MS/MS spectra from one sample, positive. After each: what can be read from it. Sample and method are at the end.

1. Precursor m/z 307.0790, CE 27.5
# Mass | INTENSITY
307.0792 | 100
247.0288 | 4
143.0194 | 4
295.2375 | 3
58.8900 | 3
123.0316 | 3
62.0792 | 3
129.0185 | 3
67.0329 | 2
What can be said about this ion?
No annotation.

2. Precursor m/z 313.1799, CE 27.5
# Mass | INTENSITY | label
257.1174 | 100 | C16H17O3+ (loss of C4H8)
121.0651 | 83 | C8H9O+ (loss of C12H16O2)
281.1359 | 32 | 
147.0806 | 26 | C10H11O+ (loss of C10H14O2)
69.0707 | 25 | C5H9+
123.0443 | 24 | C7H7O2+ (loss of C13H18O)
137.0598 | 24 | C8H9O2+ (loss of C12H16O)
93.0705 | 15 | C7H9+
91.0548 | 10 | C7H7+
239.1074 | 8 | C16H15O2+ (loss of C4H10O)
187.1120 | 8 | C13H15O+ (loss of C7H10O2)
211.1119 | 8 | C15H15O+ (loss of C5H10O2)
175.1121 | 7 | C12H15O+ (loss of C8H10O2)
79.0549 | 6 | C6H7+
198.1488 | 6 | 
267.0378 | 5 | 
56.9656 | 5 | 
143.0020 | 5 | 
67.0548 | 4 | C5H7+
81.0704 | 4 | 
98.9755 | 4 | 
97.0653 | 4 | 
Best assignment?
Ion C20H25O3+, likely [M+H]+ of C20H24O3; structure open.
Structure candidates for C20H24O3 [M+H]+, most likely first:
- Broussonin C, CC(C)=CCc1cc(CCCc2ccc(O)cc2O)ccc1O, p=18%
- CC(C)=CCc1cc(CCCc2cc(O)cc(O)c2)ccc1O, p=7%
- other, p=75%

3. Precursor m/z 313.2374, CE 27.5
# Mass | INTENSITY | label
295.2269 | 100 | C18H31O3+ (loss of H2O)
277.2165 | 34 | C18H29O2+ (loss of 2 H2O)
67.0551 | 19 | C5H7+
95.0861 | 18 | C7H11+
81.0706 | 14 | C6H9+
69.0707 | 14 | C5H9+
93.0705 | 14 | C7H9+
71.0864 | 13 | C5H11+
151.1118 | 11 | C10H15O+ (loss of C8H18O3)
55.0551 | 9 | C4H7+
79.0551 | 8 | C6H7+
99.0810 | 8 | C6H11O+
109.1016 | 8 | C8H13+
257.1183 | 7 | 
95.0497 | 7 | C6H7O+
91.0548 | 7 | C7H7+
83.0499 | 6 | C5H7O+
107.0861 | 6 | C8H11+
121.1017 | 6 | C9H13+ (loss of C9H20O4)
179.1431 | 5 | C12H19O+ (loss of C6H14O3)
105.0705 | 5 | C8H9+
119.0861 | 5 | C9H11+ (loss of C9H22O4)
Identity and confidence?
Ion C18H33O4+, likely [M+H]+ of C18H32O4; structure open.

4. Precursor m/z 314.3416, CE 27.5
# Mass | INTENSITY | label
314.3416 | 100 | C20H44NO+ (precursor)
57.0708 | 7 | C4H9+
202.2166 | 5 | C12H28NO+ (loss of C8H16)
174.1854 | 5 | C10H24NO+ (loss of C10H20)
71.0863 | 4 | C5H11+
62.0609 | 3 | C2H8NO+
156.1748 | 2 | C10H22N+ (loss of C10H22O)
72.0815 | 1 | C4H10N+
184.2064 | 1 | C12H26N+ (loss of C8H18O)
58.0660 | 1 | C3H8N+
296.3313 | 1 | C20H42N+ (loss of H2O)
55.0549 | 1 | C4H7+
85.1019 | 1 | C6H13+
69.0707 | 1 | C5H9+
81.0706 | 1 | C6H9+
93.0706 | 1 | 
95.0860 | 1 | C7H11+
296.2959 | 1 | 
What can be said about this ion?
Ion C20H44NO+, likely [M+H]+ of C20H43NO; structure open.
Structure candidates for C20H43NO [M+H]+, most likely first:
- 2-[decyl(octyl)amino]ethanol, CCCCCCCCCCN(CCO)CCCCCCCC, p=44%
- other, p=56%

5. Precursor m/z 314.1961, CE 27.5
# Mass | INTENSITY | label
314.1962 | 100 | C16H28NO5+ (precursor)
86.0607 | 36 | C4H8NO+
87.0447 | 33 | C4H7O2+
81.0706 | 17 | C6H9+
149.0963 | 16 | C10H13O+ (loss of C6H15NO4)
270.1701 | 13 | C14H24NO4+ (loss of C2H4O)
211.1331 | 12 | C12H19O3+ (loss of C4H9NO2)
104.0711 | 12 | C4H10NO2+
210.1489 | 10 | C12H20NO2+ (loss of C4H8O3)
79.0549 | 9 | C6H7+
112.0761 | 9 | C6H10NO+
93.0705 | 9 | C7H9+
84.0451 | 9 | C4H6NO+
193.1227 | 9 | C12H17O2+ (loss of C4H11NO3)
67.0551 | 9 | C5H7+
98.0605 | 8 | C5H8NO+
278.1752 | 8 | C16H24NO3+ (loss of 2 H2O)
69.0343 | 7 | C4H5O+
95.0861 | 7 | C7H11+
97.0654 | 7 | C6H9O+
55.0551 | 7 | C4H7+
91.0548 | 7 | C7H7+
What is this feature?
Ion formula C16H28NO5+; adduct and structure open.

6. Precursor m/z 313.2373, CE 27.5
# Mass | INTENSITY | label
295.2270 | 100 | C18H31O3+ (loss of H2O)
277.2164 | 30 | C18H29O2+ (loss of 2 H2O)
81.0706 | 19 | C6H9+
67.0551 | 17 | C5H7+
165.1275 | 14 | C11H17O+ (loss of C7H16O3)
109.1015 | 13 | C8H13+
95.0862 | 12 | C7H11+
69.0707 | 10 | C5H9+
93.0705 | 10 | C7H9+
55.0551 | 9 | C4H7+
105.0704 | 9 | C8H9+
85.1019 | 9 | C6H13+
79.0551 | 8 | C6H7+
107.0860 | 7 | C8H11+
91.0549 | 7 | C7H7+
83.0862 | 7 | C6H11+
95.0497 | 7 | C6H7O+
133.1011 | 6 | C10H13+ (loss of C8H20O4)
81.0341 | 6 | C5H5O+
57.0706 | 5 | C4H9+
83.0496 | 5 | C5H7O+
119.0856 | 5 | C9H11+ (loss of C9H22O4)
Which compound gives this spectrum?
Ion formula C18H33O4+; adduct and structure open.

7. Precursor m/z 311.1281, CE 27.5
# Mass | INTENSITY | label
137.0598 | 100 | C8H9O2+ (loss of C11H10O2)
251.1068 | 96 | C17H15O2+ (loss of C2H4O2)
311.1279 | 84 | C19H19O4+ (precursor)
279.1018 | 80 | C18H15O3+ (loss of CH4O)
219.0806 | 69 | C16H11O+ (loss of C3H8O3)
191.0857 | 54 | C15H11+ (loss of C4H8O4)
187.0756 | 33 | C12H11O2+ (loss of C7H8O2)
247.0756 | 29 | C17H11O2+ (loss of C2H8O2)
190.0778 | 22 | C15H10+•
161.0600 | 18 | C10H9O2+ (loss of C9H10O2)
218.0729 | 16 | C16H10O+•
147.0442 | 16 | C9H7O2+ (loss of C10H12O2)
236.0834 | 14 | C16H12O2+•
296.1047 | 11 | C18H16O4+•
122.0363 | 10 | C7H6O2+•
105.0704 | 10 | C8H9+
264.0782 | 10 | 
159.0809 | 9 | C11H11O+ (loss of C8H8O3)
281.0811 | 8 | C17H13O4+ (loss of C2H6)
155.0493 | 8 | C11H7O+ (loss of C8H12O3)
91.0548 | 8 | C7H7+
235.0756 | 8 | C16H11O2+ (loss of C3H8O2)
What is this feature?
Ion formula C19H19O4+; adduct and structure open.

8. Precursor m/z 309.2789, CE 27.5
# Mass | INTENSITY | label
81.0706 | 100 | C6H9+
95.0861 | 93 | C7H11+
69.0707 | 54 | C5H9+
93.0705 | 52 | C7H9+
67.0551 | 52 | C5H7+
109.1016 | 43 | C8H13+
107.0860 | 41 | C8H11+
79.0549 | 37 | C6H7+
55.0551 | 34 | C4H7+
91.0548 | 30 | C7H7+
291.1955 | 28 | 
119.0859 | 28 | C9H11+ (loss of C11H26O2)
121.1014 | 28 | C9H13+ (loss of C11H24O2)
105.0704 | 27 | C8H9+
83.0863 | 27 | C6H11+
123.1172 | 23 | C9H15+ (loss of C11H22O2)
135.1169 | 20 | C10H15+ (loss of C10H22O2)
97.1017 | 16 | C7H13+
149.1327 | 16 | C11H17+ (loss of C9H20O2)
83.0499 | 15 | C5H7O+
123.0808 | 15 | C8H11O+ (loss of C12H26O)
57.0345 | 15 | C3H5O+
What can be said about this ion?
Ion formula C20H37O2+; adduct and structure open.

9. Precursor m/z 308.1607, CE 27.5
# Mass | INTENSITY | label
148.1122 | 100 | C10H14N+ (loss of C5H8N2O4)
308.1606 | 9 | C15H22N3O4+ (precursor)
133.0888 | 7 | 
105.0704 | 2 | 
Which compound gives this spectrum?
Ion C15H22N3O4+, likely [M+H]+ of C15H21N3O4; structure open.
Structure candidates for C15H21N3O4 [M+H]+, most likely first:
- CN(C)C(Cc1ccccc1)C(=O)NC(CC(N)=O)C(=O)O (in silico), p=23%
- other, p=77%

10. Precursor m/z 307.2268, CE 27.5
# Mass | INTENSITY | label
275.2007 | 100 | C18H27O2+ (loss of CH4O)
93.0705 | 85 | C7H9+
107.0860 | 76 | C8H11+
79.0549 | 73 | C6H7+
81.0706 | 68 | C6H9+
105.0703 | 65 | C8H9+
91.0548 | 64 | C7H7+
137.0598 | 53 | C8H9O2+ (loss of C11H22O)
119.0858 | 51 | C9H11+ (loss of C10H20O3)
67.0551 | 48 | C5H7+
95.0861 | 47 | C7H11+
121.1014 | 44 | C9H13+ (loss of C10H18O3)
138.0631 | 40 | 
307.2263 | 38 | C19H31O3+ (precursor)
133.1013 | 34 | C10H13+ (loss of C9H18O3)
55.0552 | 33 | C4H7+
55.0187 | 33 | C3H3O+
97.0654 | 32 | C6H9O+
147.1170 | 32 | C11H15+ (loss of C8H16O3)
289.2159 | 32 | 
83.0862 | 30 | C6H11+
145.1015 | 30 | C11H13+ (loss of C8H18O3)
Identity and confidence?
Ion formula C19H31O3+; adduct and structure open.

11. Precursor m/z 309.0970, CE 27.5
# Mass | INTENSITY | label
177.0547 | 100 | C10H9O3+ (loss of C5H8O4)
207.0654 | 37 | C11H11O4+ (loss of C4H6O3)
309.0974 | 31 | C15H17O7+ (precursor)
203.0705 | 30 | C12H11O3+ (loss of C3H6O4)
175.0756 | 30 | C11H11O2+ (loss of C4H6O5)
149.0598 | 29 | C9H9O2+ (loss of C6H8O5)
245.0813 | 28 | C14H13O4+ (loss of CH2O2 + H2O)
273.0758 | 23 | C15H13O5+ (loss of 2 H2O)
231.0656 | 22 | C13H11O4+ (loss of C2H6O3)
227.0705 | 18 | C14H11O3+ (loss of CH6O4)
161.0598 | 18 | C10H9O2+ (loss of C5H8O5)
143.0493 | 16 | C10H7O+ (loss of C5H10O6)
147.0441 | 15 | C9H7O2+ (loss of C6H10O5)
191.0701 | 15 | C11H11O3+ (loss of C4H6O4)
291.0862 | 14 | C15H15O6+ (loss of H2O)
86.0971 | 14 | 
249.0763 | 13 | C13H13O5+ (loss of C2H4O2)
70.0660 | 13 | 
181.0859 | 12 | C10H13O3+ (loss of C5H4O4)
219.0661 | 12 | C12H11O4+ (loss of C3H6O3)
175.0392 | 11 | C10H7O3+ (loss of C5H10O4)
171.0442 | 11 | C11H7O2+ (loss of C4H10O5)
What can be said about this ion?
Level 4: C15H17O7+.

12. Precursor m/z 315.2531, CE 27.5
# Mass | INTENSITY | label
205.1952 | 100 | C15H25+ (loss of C3H10O4)
121.1015 | 90 | C9H13+ (loss of C9H22O4)
223.2058 | 68 | C15H27O+ (loss of C3H8O3)
69.0707 | 67 | C5H9+
67.0551 | 61 | C5H7+
135.1169 | 61 | C10H15+ (loss of C8H20O4)
81.0706 | 58 | C6H9+
93.0704 | 51 | C7H9+
83.0862 | 50 | C6H11+
55.0551 | 47 | C4H7+
79.0549 | 44 | C6H7+
107.0860 | 44 | C8H11+
95.0861 | 40 | C7H11+
109.1016 | 38 | C8H13+
297.2423 | 35 | 
123.1172 | 33 | C9H15+ (loss of C9H20O4)
97.0654 | 32 | C6H9O+
149.1326 | 27 | C11H17+ (loss of C7H18O4)
57.0708 | 27 | C4H9+
97.1017 | 22 | C7H13+
241.2163 | 19 | C15H29O2+ (loss of C3H6O2)
71.0863 | 15 | C5H11+
Which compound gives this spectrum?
Ion C18H35O4+, likely [M+H]+ of C18H34O4; structure open.

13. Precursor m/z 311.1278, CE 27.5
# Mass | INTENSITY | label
311.1276 | 100 | C19H19O4+ (precursor)
137.0598 | 91 | C8H9O2+ (loss of C11H10O2)
251.1068 | 83 | C17H15O2+ (loss of C2H4O2)
279.1018 | 73 | C18H15O3+ (loss of CH4O)
219.0807 | 55 | C16H11O+ (loss of C3H8O3)
191.0856 | 45 | C15H11+ (loss of C4H8O4)
247.0757 | 28 | C17H11O2+ (loss of C2H8O2)
187.0755 | 27 | C12H11O2+ (loss of C7H8O2)
190.0778 | 19 | C15H10+•
236.0832 | 13 | C16H12O2+•
218.0727 | 12 | C16H10O+•
147.0442 | 12 | C9H7O2+ (loss of C10H12O2)
161.0599 | 12 | C10H9O2+ (loss of C9H10O2)
296.1040 | 10 | 
264.0779 | 10 | C17H12O3+•
91.0549 | 9 | C7H7+
281.0810 | 9 | C17H13O4+ (loss of C2H6)
122.0366 | 9 | 
208.0880 | 8 | 
235.0758 | 8 | C16H11O2+ (loss of C3H8O2)
267.2145 | 7 | 
265.0874 | 7 | C17H13O3+ (loss of C2H6O)
Identity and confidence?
Ion formula C19H19O4+; adduct and structure open.

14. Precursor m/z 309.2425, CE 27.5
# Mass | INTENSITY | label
179.1433 | 100 | C12H19O+ (loss of C7H14O2)
277.2165 | 81 | C18H29O2+ (loss of CH4O)
81.0706 | 71 | C6H9+
93.0705 | 71 | C7H9+
67.0551 | 64 | C5H7+
71.0864 | 54 | C5H11+
95.0862 | 53 | C7H11+
79.0550 | 52 | C6H7+
99.0810 | 46 | C6H11O+
107.0860 | 43 | C8H11+
135.1170 | 38 | C10H15+ (loss of C9H18O3)
121.1016 | 33 | C9H13+ (loss of C10H20O3)
91.0549 | 29 | C7H7+
55.0551 | 29 | C4H7+
105.0705 | 25 | C8H9+
151.1118 | 24 | C10H15O+ (loss of C9H18O2)
69.0707 | 23 | C5H9+
109.1018 | 20 | C8H13+
119.0857 | 17 | C9H11+ (loss of C10H22O3)
149.1323 | 16 | C11H17+ (loss of C8H16O3)
133.1014 | 16 | C10H13+ (loss of C9H20O3)
57.0344 | 15 | C3H5O+
What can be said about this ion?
Ion formula C19H33O3+; adduct and structure open.

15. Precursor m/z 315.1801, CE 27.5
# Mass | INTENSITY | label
93.0705 | 100 | C7H9+
107.0860 | 93 | C8H11+
135.1170 | 87 | C10H15+ (loss of C6H12O6)
85.0291 | 66 | C4H5O2+
81.0706 | 53 | C6H9+
95.0861 | 42 | C7H11+
165.1279 | 35 | C11H17O+ (loss of C5H10O5)
105.0703 | 33 | C8H9+
79.0549 | 29 | C6H7+
119.0859 | 28 | C9H11+ (loss of C7H16O6)
69.0343 | 27 | C4H5O+
91.0549 | 26 | C7H7+
153.1276 | 25 | C10H17O+ (loss of C6H10O5)
279.1587 | 23 | 
261.1490 | 22 | C16H21O3+ (loss of 3 H2O)
315.1806 | 20 | C16H27O6+ (precursor)
67.0551 | 20 | C5H7+
99.0809 | 19 | C6H11O+
81.0341 | 19 | C5H5O+
109.1016 | 18 | C8H13+
57.0343 | 18 | C3H5O+
86.0970 | 18 | 
Annotation?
Ion C16H27O6+; neutral C16H26O6, RDBE 4; structure open.

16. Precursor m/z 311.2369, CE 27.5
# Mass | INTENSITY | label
93.0705 | 100 | C7H9+
95.0861 | 87 | C7H11+
105.0703 | 67 | C8H9+
95.0497 | 66 | C6H7O+
119.0858 | 61 | C9H11+ (loss of C13H20O)
69.0707 | 55 | C5H9+
121.1016 | 45 | C9H13+ (loss of C13H18O)
107.0860 | 45 | C8H11+
159.1167 | 45 | C12H15+ (loss of C10H16O)
81.0706 | 43 | C6H9+
91.0548 | 39 | C7H7+
133.1012 | 38 | C10H13+ (loss of C12H18O)
109.1015 | 35 | C8H13+
67.0550 | 34 | C5H7+
145.1013 | 34 | C11H13+ (loss of C11H18O)
55.0551 | 31 | C4H7+
97.0653 | 29 | C6H9O+
157.1014 | 28 | C12H13+ (loss of C10H18O)
177.1638 | 26 | C13H21+ (loss of C9H10O)
79.0549 | 24 | C6H7+
131.0857 | 22 | C10H11+ (loss of C12H20O)
121.0650 | 22 | C8H9O+ (loss of C14H22)
What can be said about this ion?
Ion formula C22H31O+; adduct and structure open.
Structure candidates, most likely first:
- Desogestrel, C#CC1(O)CCC2C3CCC4=CCCCC4C3C(=C)CC21CC as [M+H]+, p=7%
- CC(C=CC=C(C)C1=CC2=C(C)CCCC2(C)CCC1)=CC=O as [M+H]+, p=7%
- CC(C=CC=C(C)C1=CC2=C(CCC1)CCCC2(C)C)=CC=O as [M+H]+, p=6%
- CC12Cc3cocc3CC1CCC1C2CCC2(C)C1CCC2(C)O as [M+H-H2O]+, p=4%
- other, p=76%

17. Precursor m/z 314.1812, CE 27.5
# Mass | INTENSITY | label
135.1018 | 100 | C6H15O3+ (loss of C6H13NO5)
73.0656 | 54 | C4H9O+
72.0816 | 28 | 
89.0603 | 22 | C4H9O2+
116.0711 | 20 | 
85.0291 | 14 | C4H5O2+
70.0659 | 12 | 
171.1497 | 8 | 
86.0971 | 6 | 
210.1496 | 5 | 
152.0706 | 5 | C8H10NO2+ (loss of C4H18O6)
199.1447 | 5 | 
98.9759 | 5 | 
117.0916 | 5 | C6H13O2+ (loss of C6H15NO6)
69.0343 | 4 | C4H5O+
97.0288 | 4 | 
56.9656 | 3 | 
145.0490 | 3 | 
127.0393 | 3 | 
296.1851 | 2 | 
55.0551 | 2 | 
61.0293 | 2 | 
Best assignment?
Ion formula C12H28NO8+; adduct and structure open.

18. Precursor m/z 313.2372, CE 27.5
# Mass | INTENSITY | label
277.2163 | 100 | C18H29O2+ (loss of 2 H2O)
81.0705 | 78 | C6H9+
295.2271 | 77 | C18H31O3+ (loss of H2O)
93.0704 | 61 | C7H9+
67.0551 | 61 | C5H7+
95.0862 | 52 | C7H11+
71.0864 | 50 | C5H11+
55.0552 | 48 | C4H7+
79.0549 | 43 | C6H7+
91.0548 | 42 | C7H7+
99.0808 | 41 | C6H11O+
119.0858 | 32 | C9H11+ (loss of C9H22O4)
83.0863 | 31 | C6H11+
105.0702 | 31 | C8H9+
121.1016 | 30 | C9H13+ (loss of C9H20O4)
133.1015 | 30 | C10H13+ (loss of C8H20O4)
97.0654 | 29 | C6H9O+
107.0861 | 28 | C8H11+
111.0806 | 28 | C7H11O+
179.1429 | 28 | C12H19O+ (loss of C6H14O3)
69.0706 | 26 | C5H9+
55.0187 | 25 | 
What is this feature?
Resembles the [M+H-H2O]+ spectrum of FA 18:2;O3 (m/z 311.2217); the precursor differs by +H2. Ion formula C18H33O4+. Reads as two more hydrogens (a reduced form). The formula is firmer than the structure.

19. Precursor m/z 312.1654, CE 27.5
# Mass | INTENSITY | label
85.0291 | 100 | C4H5O2+
145.0497 | 49 | C6H9O4+ (loss of C6H17NO4)
127.0393 | 25 | C6H7O3+ (loss of C6H19NO5)
97.0290 | 22 | C5H5O2+
87.0811 | 19 | C5H11O+
69.0344 | 18 | C4H5O+
163.0602 | 13 | C6H11O5+ (loss of C6H15NO3)
69.0707 | 11 | C5H9+
61.0293 | 9 | C2H5O2+
267.0388 | 9 | 
109.0288 | 7 | C6H5O2+
81.0342 | 6 | C5H5O+
91.0396 | 6 | C3H7O3+
249.0288 | 6 | 
133.0862 | 6 | C6H13O3+ (loss of C6H13NO5)
143.0017 | 5 | 
57.0344 | 5 | C3H5O+
86.0971 | 5 | 
73.0291 | 4 | C3H5O2+
147.0437 | 4 | C9H7O2+ (loss of C3H19NO6)
56.9657 | 4 | 
71.0499 | 3 | 
What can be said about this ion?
Ion C12H26NO8+, likely [M+NH4]+ of C12H22O8; structure open.

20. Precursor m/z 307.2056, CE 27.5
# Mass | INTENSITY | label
119.0858 | 100 | C9H11+ (loss of C13H16O)
307.2053 | 55 | C22H27O+ (precursor)
105.0703 | 45 | C8H9+
133.1013 | 44 | C10H13+ (loss of C12H14O)
143.0857 | 35 | C11H11+ (loss of C11H16O)
91.0549 | 33 | C7H7+
159.0806 | 29 | C11H11O+ (loss of C11H16)
81.0706 | 28 | C6H9+
95.0496 | 26 | C6H7O+
93.0704 | 26 | C7H9+
145.1013 | 26 | C11H13+ (loss of C11H14O)
79.0548 | 22 | C6H7+
157.1013 | 22 | C12H13+ (loss of C10H14O)
289.1809 | 22 | 
159.1170 | 20 | C12H15+ (loss of C10H12O)
197.1326 | 19 | C15H17+ (loss of C7H10O)
182.1090 | 18 | C14H14+•
131.0859 | 18 | C10H11+ (loss of C12H16O)
55.0551 | 18 | C4H7+
107.0859 | 17 | C8H11+
221.1328 | 17 | C17H17+ (loss of C5H10O)
173.1326 | 16 | C13H17+ (loss of C9H10O)
Annotation?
Tentative composition C22H27O+.

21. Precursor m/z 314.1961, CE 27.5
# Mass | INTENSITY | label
314.1969 | 100 | C16H28NO5+ (precursor)
86.0608 | 33 | C4H8NO+
87.0448 | 30 | C4H7O2+
305.1071 | 15 | 
81.0706 | 15 | C6H9+
224.0807 | 14 | 
96.0814 | 13 | C6H10N+
149.0963 | 12 | C10H13O+ (loss of C6H15NO4)
67.0551 | 12 | C5H7+
211.1333 | 11 | C12H19O3+ (loss of C4H9NO2)
104.0711 | 11 | C4H10NO2+
270.1703 | 10 | C14H24NO4+ (loss of C2H4O)
84.0451 | 10 | C4H6NO+
79.0550 | 10 | C6H7+
70.0660 | 10 | C4H8N+
93.0706 | 10 | C7H9+
112.0761 | 10 | C6H10NO+
210.1490 | 9 | C12H20NO2+ (loss of C4H8O3)
296.1864 | 8 | C16H26NO4+ (loss of H2O)
95.0861 | 8 | C7H11+
91.0549 | 8 | C7H7+
98.0606 | 8 | C5H8NO+
Identity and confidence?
Ion formula C16H28NO5+; adduct and structure open.

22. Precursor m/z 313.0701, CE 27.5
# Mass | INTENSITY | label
313.0705 | 100 | C17H13O6+ (precursor)
284.0679 | 15 | C16H12O5+•
267.0652 | 11 | C16H11O4+ (loss of CH2O2)
283.0601 | 9 | C16H11O5+ (loss of CH2O)
295.0601 | 7 | C17H11O5+ (loss of H2O)
121.0287 | 6 | C7H5O2+ (loss of C10H8O4)
167.0341 | 5 | C8H7O4+ (loss of C9H6O2)
149.0234 | 4 | C8H5O3+ (loss of C9H8O3)
270.0524 | 3 | C15H10O5+•
195.0290 | 3 | C9H7O5+ (loss of C8H6O)
177.0184 | 2 | C9H5O4+ (loss of C8H8O2)
256.0731 | 2 | C15H12O4+•
145.0285 | 2 | C9H5O2+ (loss of C8H8O4)
239.0704 | 2 | C15H11O3+ (loss of C2H2O3)
255.0652 | 2 | C15H11O4+ (loss of C2H2O2)
229.0495 | 2 | C13H9O4+ (loss of C4H4O2)
119.0494 | 1 | C8H7O+ (loss of C9H6O5)
285.0752 | 1 | 
81.0342 | 1 | C5H5O+
109.0288 | 1 | C6H5O2+
85.0290 | 1 | C4H5O2+
165.0183 | 1 | C8H5O4+ (loss of C9H8O2)
What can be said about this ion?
Ion C17H13O6+, likely [M+H]+ of C17H12O6; structure open. Class: Flavonoids.

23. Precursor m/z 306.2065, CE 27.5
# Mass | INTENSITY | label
306.2065 | 100 | C18H28NO3+ (precursor)
230.1541 | 18 | C15H20NO+ (loss of C3H8O2)
162.0915 | 13 | C10H12NO+ (loss of C8H16O2)
118.0655 | 12 | C8H8N+ (loss of C10H20O3)
92.0501 | 3 | C6H6N+
163.0995 | 3 | C10H13NO+•
202.1592 | 2 | C14H20N+ (loss of C4H8O3)
132.0810 | 2 | C9H10N+ (loss of C9H18O3)
262.1803 | 2 | C16H24NO2+ (loss of C2H4O)
119.0733 | 1 | 
244.2278 | 1 | 
106.0656 | 1 | C7H8N+
91.0549 | 1 | C7H7+
117.0577 | 1 | 
130.0653 | 1 | C9H8N+ (loss of C9H20O3)
120.0811 | 1 | C8H10N+ (loss of C10H18O3)
70.0660 | 1 | 
146.0970 | 1 | 
200.2010 | 1 | 
134.0970 | 1 | 
164.1070 | 1 | 
259.0971 | 1 | 
What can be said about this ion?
Ion formula C18H28NO3+; adduct and structure open.

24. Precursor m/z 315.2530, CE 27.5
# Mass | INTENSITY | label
205.1953 | 100 | C15H25+ (loss of C3H10O4)
121.1015 | 98 | C9H13+ (loss of C9H22O4)
69.0708 | 72 | C5H9+
135.1170 | 67 | C10H15+ (loss of C8H20O4)
223.2057 | 65 | C15H27O+ (loss of C3H8O3)
81.0706 | 64 | C6H9+
67.0551 | 63 | C5H7+
83.0863 | 57 | C6H11+
93.0706 | 51 | C7H9+
55.0551 | 49 | C4H7+
79.0549 | 45 | C6H7+
107.0860 | 43 | C8H11+
95.0862 | 40 | C7H11+
109.1016 | 39 | C8H13+
123.1171 | 37 | C9H15+ (loss of C9H20O4)
297.2422 | 33 | 
97.0654 | 32 | C6H9O+
57.0708 | 31 | C4H9+
97.1017 | 26 | C7H13+
149.1328 | 24 | C11H17+ (loss of C7H18O4)
71.0863 | 17 | C5H11+
241.2164 | 16 | C15H29O2+ (loss of C3H6O2)
Which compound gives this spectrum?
Ion C18H35O4+, likely [M+H]+ of C18H34O4; structure open. Class: Glycerolipids.

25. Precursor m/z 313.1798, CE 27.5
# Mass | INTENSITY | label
257.1173 | 100 | C16H17O3+ (loss of C4H8)
137.0598 | 64 | C8H9O2+ (loss of C12H16O)
133.0650 | 27 | C9H9O+ (loss of C11H16O2)
109.0652 | 22 | C7H9O+
313.1798 | 19 | C20H25O3+ (precursor)
121.0650 | 19 | C8H9O+ (loss of C12H16O2)
69.0707 | 15 | C5H9+
107.0495 | 10 | C7H7O+
163.0755 | 7 | C10H11O2+ (loss of C10H14O)
83.0135 | 6 | C4H3O2+
135.0441 | 6 | C8H7O2+ (loss of C12H18O)
81.0705 | 5 | C6H9+
105.0704 | 4 | 
123.0442 | 3 | 
79.0548 | 3 | 
91.0548 | 3 | 
93.0705 | 2 | 
Identity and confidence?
Ion C20H25O3+, likely [M+H]+ of C20H24O3; structure open.
Structure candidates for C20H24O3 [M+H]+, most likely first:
- CC(C)=CCc1c(O)ccc(CCCc2ccc(O)cc2)c1O, p=18%
- other, p=82%

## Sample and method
Species named by the depositors: Broussonetia papyrifera
Mass spectrometer: Q Exactive
Project: Reference metabolome of Broussonetia papyrifera, several tissues, redundant spectra removed
